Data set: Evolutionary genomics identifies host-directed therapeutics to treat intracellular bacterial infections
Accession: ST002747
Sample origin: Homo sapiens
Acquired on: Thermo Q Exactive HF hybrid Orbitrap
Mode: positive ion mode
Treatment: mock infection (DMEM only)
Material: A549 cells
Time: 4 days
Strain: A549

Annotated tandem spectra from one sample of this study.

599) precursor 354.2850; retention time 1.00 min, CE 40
{"mz": [103.076,59.050,87.045,57.071,175.133,119.071,101.097,163.133,55.055,89.060], "I": [100.0,37.7,11.3,5.5,3.7,3.6,3.6,3.0,2.8,2.7], "annotation": ["C5H11O2+","C3H7O+","C4H7O2+","C4H9+","","","","","",""]}
Call: Ion C17H40NO6+, likely [M+NH4]+ of C17H36O6; structure open. Likely class: Organooxygen compounds. Estimated probability 0.95.
Candidates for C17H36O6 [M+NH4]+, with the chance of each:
- CCCCOCCOCCOCOCCOCCOCCCC (38%)
- something else (62%)

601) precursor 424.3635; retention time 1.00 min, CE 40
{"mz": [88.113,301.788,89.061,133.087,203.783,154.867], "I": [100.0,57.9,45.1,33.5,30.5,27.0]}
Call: The ion is C22H50NO6+. Estimated probability 0.94.

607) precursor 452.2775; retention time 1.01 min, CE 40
{"mz": [311.259,69.071,301.797,89.061,81.071,55.055,239.149,57.034,97.102,67.055], "I": [100.0,16.2,14.9,11.6,11.5,10.3,9.7,8.3,8.2,7.9], "annotation": ["","C5H9+","","C4H9O2+","C6H9+","C4H7+","","C3H5O+","C7H13+","C5H7+"]}
Call: LPE 16:1, C21H42NO7P, [M+H]+; lysophosphatidylethanolamine by its class-specific fragments. Double-bond position and branching are not determined.

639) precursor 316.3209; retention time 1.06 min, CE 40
{"mz": [316.321,57.071,106.087,88.076,70.066,71.086,60.045,301.793,85.102,139.112], "I": [100.0,20.7,14.4,10.7,7.9,7.4,6.5,6.5,5.7,5.3], "annotation": ["precursor","C4H9+","","","","C5H11+","","","C6H13+","C9H15O+ loss of C10H27NO"]}
Call: The ion is C19H42NO2+. Estimated probability 1.00.

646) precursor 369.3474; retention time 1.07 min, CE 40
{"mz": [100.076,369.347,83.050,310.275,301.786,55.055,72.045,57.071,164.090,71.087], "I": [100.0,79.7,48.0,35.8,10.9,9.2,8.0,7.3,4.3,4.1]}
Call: Unassigned.

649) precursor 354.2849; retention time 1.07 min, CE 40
{"mz": [103.076,59.050,87.045,57.071,55.055,101.097,89.061,175.133,119.071,163.133], "I": [100.0,36.4,12.1,6.9,3.6,3.3,3.2,3.0,3.0,2.4], "annotation": ["C5H11O2+","C3H7O+","C4H7O2+","C4H9+","","","","","",""]}
Call: Ion C17H40NO6+, likely [M+NH4]+ of C17H36O6; structure open. Likely class: Organooxygen compounds. Estimated probability 0.95.
Candidates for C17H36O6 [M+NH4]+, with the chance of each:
- CCCCOCCOCCOCOCCOCCOCCCC (38%)
- something else (62%)

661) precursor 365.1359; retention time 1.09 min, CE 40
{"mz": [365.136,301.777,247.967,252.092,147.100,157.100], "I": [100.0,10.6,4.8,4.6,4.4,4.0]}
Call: Unassigned.

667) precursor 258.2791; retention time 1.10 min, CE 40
{"mz": [258.280,62.061,106.066,58.066,57.071,93.058,71.087,186.059,76.077,240.089], "I": [100.0,83.4,69.1,43.0,25.4,15.3,12.5,9.8,8.5,7.9], "annotation": ["precursor","C2H8NO+ loss of C14H28","","C3H8N+","C4H9+","","C5H11+ loss of C11H25NO","","C3H10NO+ loss of C13H26",""]}
Call: The ion is C16H36NO+. Likely class: Organonitrogen compounds. Estimated probability 0.96.

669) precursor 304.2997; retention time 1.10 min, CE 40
{"mz": [304.300,91.055,58.066,113.060,212.238,69.034,301.795,256.170], "I": [100.0,85.0,31.7,29.7,18.6,3.6,3.4,2.1], "annotation": ["precursor","C7H7+","C3H8N+","","C14H30N+ loss of C7H8","","",""]}
Call: [M]+ of C21H38N: Benzododecinium, CCCCCCCCCCCC[N+](C)(C)Cc1ccccc1, or an isomer much like it. Estimated probability 0.97.
Candidates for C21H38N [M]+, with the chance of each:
- Benzododecinium, CCCCCCCCCCCC[N+](C)(C)Cc1ccccc1 (97%)
- something else (3%)

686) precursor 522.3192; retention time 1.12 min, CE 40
{"mz": [184.074,86.097,125.000,60.082,522.320,71.074,104.107,98.985], "I": [100.0,28.8,18.3,5.2,4.0,2.6,2.1,1.8], "annotation": ["C5H15NO4P+","C5H12N+","C2H6O4P+","C3H10N+","precursor","","",""]}
Call: Lipid PC 17:1 (C25H49NO8P, [M]+); chains and positions are not fixed. Estimated probability 0.93.

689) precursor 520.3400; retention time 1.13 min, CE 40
{"mz": [184.074,86.097,125.000,60.082,301.789,520.341,98.985,104.108,71.074,502.496], "I": [100.0,27.0,18.4,5.5,3.7,2.9,2.8,2.7,2.7,2.3], "annotation": ["C5H15NO4P+","C5H12N+","C2H6O4P+","C3H10N+","","precursor","","","",""]}
Call: Fragments are those of a lysophosphatidylcholine. Mass fits LPC 18:2, C26H50NO7P, as [M+H]+.

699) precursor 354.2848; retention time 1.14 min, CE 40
{"mz": [103.076,59.050,87.045,57.071,175.134,163.132,101.097,89.061,55.055,119.071], "I": [100.0,39.2,12.2,5.8,4.1,3.0,3.0,2.9,2.9,2.8], "annotation": ["C5H11O2+","C3H7O+","C4H7O2+","C4H9+","C9H19O3+ loss of C8H21NO3","","","","",""]}
Call: Ion C17H40NO6+, likely [M+NH4]+ of C17H36O6; structure open. Estimated probability 0.95.
Candidates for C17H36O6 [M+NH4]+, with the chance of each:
- CCCCOCCOCCOCOCCOCCOCCCC (38%)
- something else (62%)

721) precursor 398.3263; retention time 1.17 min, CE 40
{"mz": [85.029,398.327,60.082,301.792,88.113,339.251,83.086,144.102,138.108,107.115], "I": [100.0,50.2,12.3,4.6,3.9,2.5,2.3,2.3,2.2,2.2], "annotation": ["C4H5O2+","precursor","C3H10N+","","","","","","",""]}
Call: The ion is C23H44NO4+. Likely class: Fatty Acyls. Estimated probability 1.00.

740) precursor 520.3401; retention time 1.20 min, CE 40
{"mz": [184.074,86.097,125.000,60.082,104.107,264.268,520.337,301.807,301.773,67.055], "I": [100.0,23.7,18.3,4.6,4.0,3.9,3.7,3.4,2.6,2.4], "annotation": ["C5H15NO4P+","C5H12N+","C2H6O4P+","C3H10N+","","","precursor","","",""]}
Call: Lipid: LPC 18:2 (C26H50NO7P, [M+H]+). The chain is known only by its carbons and double bonds.

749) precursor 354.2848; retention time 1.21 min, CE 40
{"mz": [103.076,59.050,87.045,57.071,119.071,89.060,163.133,55.055,175.133,101.097], "I": [100.0,37.8,11.1,6.4,4.4,3.5,3.5,3.4,2.8,2.6], "annotation": ["C5H11O2+","C3H7O+","C4H7O2+","C4H9+","C5H11O3+","","","","",""]}
Call: Ion C17H40NO6+, likely [M+NH4]+ of C17H36O6; structure open. Likely class: Organooxygen compounds. Estimated probability 0.95.
Candidates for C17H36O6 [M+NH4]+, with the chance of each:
- CCCCOCCOCCOCOCCOCCOCCCC (38%)
- something else (62%)

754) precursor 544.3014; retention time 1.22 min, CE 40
{"mz": [184.074,86.097,146.982,485.229,544.304,125.001,105.071,104.108,301.794,60.082], "I": [100.0,62.5,50.9,26.1,24.3,17.0,14.0,13.1,12.7,10.2], "annotation": ["","C5H12N+","C2H5NaO4P+","C22H39NaO8P+ loss of C3H9N","precursor","","C8H9+","C5H14NO+","","C3H10N+"]}
Call: The ion is C25H48NNaO8P+. This ion alone may not settle the call. Estimated probability 0.97.

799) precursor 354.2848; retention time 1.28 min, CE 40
{"mz": [103.076,59.050,87.045,57.071,55.055,119.071,175.133,163.133,89.061,101.097], "I": [100.0,37.7,13.8,6.5,4.3,3.8,3.6,3.2,3.2,2.6], "annotation": ["C5H11O2+","C3H7O+","C4H7O2+","C4H9+","C4H7+","","","","",""]}
Call: Ion C17H40NO6+, likely [M+NH4]+ of C17H36O6; structure open. Likely class: Organooxygen compounds. Estimated probability 0.95.
Candidates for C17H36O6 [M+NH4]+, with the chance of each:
- CCCCOCCOCCOCOCCOCCOCCCC (38%)
- something else (62%)

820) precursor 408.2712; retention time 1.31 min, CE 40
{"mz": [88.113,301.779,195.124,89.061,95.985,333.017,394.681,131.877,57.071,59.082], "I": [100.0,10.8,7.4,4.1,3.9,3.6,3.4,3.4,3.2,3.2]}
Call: Unassigned.

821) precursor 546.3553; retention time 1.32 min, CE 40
{"mz": [184.074,86.097,125.000,60.082,104.108,98.985,149.874,71.998,301.803,353.012], "I": [100.0,29.7,19.7,7.8,4.8,2.6,2.6,2.4,2.3,2.3], "annotation": ["C5H15NO4P+","C5H12N+","C2H6O4P+","C3H10N+","C5H14NO+","","","","",""]}
Call: Level 3: LPC 20:3 | C28H52NO7P | [M+H]+.

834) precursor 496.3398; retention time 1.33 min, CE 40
{"mz": [184.074,86.097,125.000,60.082,496.339,104.108,98.985,71.074,89.060,478.330], "I": [100.0,26.8,17.8,6.0,4.0,3.2,2.5,2.0,1.3,1.1], "annotation": ["C5H15NO4P+","C5H12N+","C2H6O4P+","C3H10N+","precursor","","","","",""]}
Call: LPC 16:0, C24H50NO7P, [M+H]+; lysophosphatidylcholine by its class-specific fragments. Branching and the place of the chain on the backbone are not determined.
